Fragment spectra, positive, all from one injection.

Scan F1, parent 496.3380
46.960		0.079
76.940		0.081
104.109		0.241
105.121		0.071
116.155		0.080
124.999		0.147 [C2H6O4P+]
150.004		0.087
182.000		0.076
184.073		1.000 [C5H15NO4P+]
185.079		0.105
199.034		0.075
205.083		0.071
269.137		0.075
271.110		0.076
275.956		0.070
304.019		0.093
308.968		0.075
314.823		0.086
319.055		0.079
324.085		0.074
352.146		0.079
357.196		0.120
363.819		0.074
385.088		0.071
395.439		0.078
425.809		0.088
478.336		0.072
496.342		0.162 [precursor]
Assignment: The ion is C24H51NO7P+. Class: Glycerophospholipids. It comes off at 529 s.

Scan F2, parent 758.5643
88.931		0.046
132.081		0.042 [C9H10N+]
136.064		0.051
136.086		0.055
184.074		1.000
185.077		0.112
186.080		0.047
204.076		0.048 [C8H15NO3P+]
213.091		0.045 [C14H13O2+]
238.027		0.042
259.193		0.046
302.123		0.053
314.143		0.042
317.226		0.047 [C24H29+]
319.947		0.042
398.064		0.047
436.179		0.042
453.272		0.042
477.772		0.042
486.238		0.044
506.131		0.042
534.627		0.053
540.018		0.045
605.165		0.042
610.619		0.052
663.795		0.042
756.549		0.047
758.566		0.100 [precursor]
Assignment: Lipid: PC 34:2 (C42H80NO8P, [M+H]+). It comes off at 668 s.

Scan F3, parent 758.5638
98.987		0.068
125.002		0.152
126.052		0.065
129.103		0.082
171.116		0.065 [C13H15+]
182.019		0.067
184.073		1.000 [C5H15NO4P+]
185.082		0.099
186.094		0.066
195.992		0.067
197.073		0.071
205.024		0.066 [C7H10O5P+]
246.108		0.083 [C7H21NO6P+]
263.080		0.073
313.167		0.075
317.013		0.072
337.340		0.076
348.923		0.069
387.172		0.065
415.190		0.074
426.165		0.070
446.153		0.067
549.379		0.071
567.094		0.075
575.499		0.066 [C37H67O4+]
622.029		0.120
699.271		0.087
758.566		0.116 [precursor]
Assignment: Lipid: PC 34:2 (C42H80NO8P, [M+H]+). It comes off at 634 s.

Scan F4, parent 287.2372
92.057		0.167
93.069		0.194 [C7H9+]
95.082		0.255
105.071		0.292 [C8H9+]
117.069		0.190 [C9H9+]
119.087		0.380
123.116		0.370 [C9H15+]
133.049		0.199
133.101		0.220 [C10H13+]
135.078		0.237
135.118		0.462 [C10H15+]
138.133		0.173
143.085		0.182 [C11H11+]
147.116		0.318 [C11H15+]
149.045		0.435
157.102		0.356 [C12H13+]
159.077		0.215
161.133		0.332 [C12H17+]
163.147		0.185 [C12H19+]
171.117		0.363 [C13H15+]
175.147		0.250 [C13H19+]
185.131		0.366 [C14H17+]
197.132		0.178
213.162		0.220 [C16H21+ (C4H10O lost)]
228.182		0.175
245.189		0.218 [C17H25O+ (C3H6 lost)]
285.223		0.326
287.237		1.000 [precursor]
Assignment: The ion is C20H31O+. It comes off at 651 s.

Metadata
Source: Homo sapiens
Mass spectrometer: maXis
Material: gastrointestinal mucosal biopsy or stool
Method: aqueous extract, maXis
Project: Human dataset
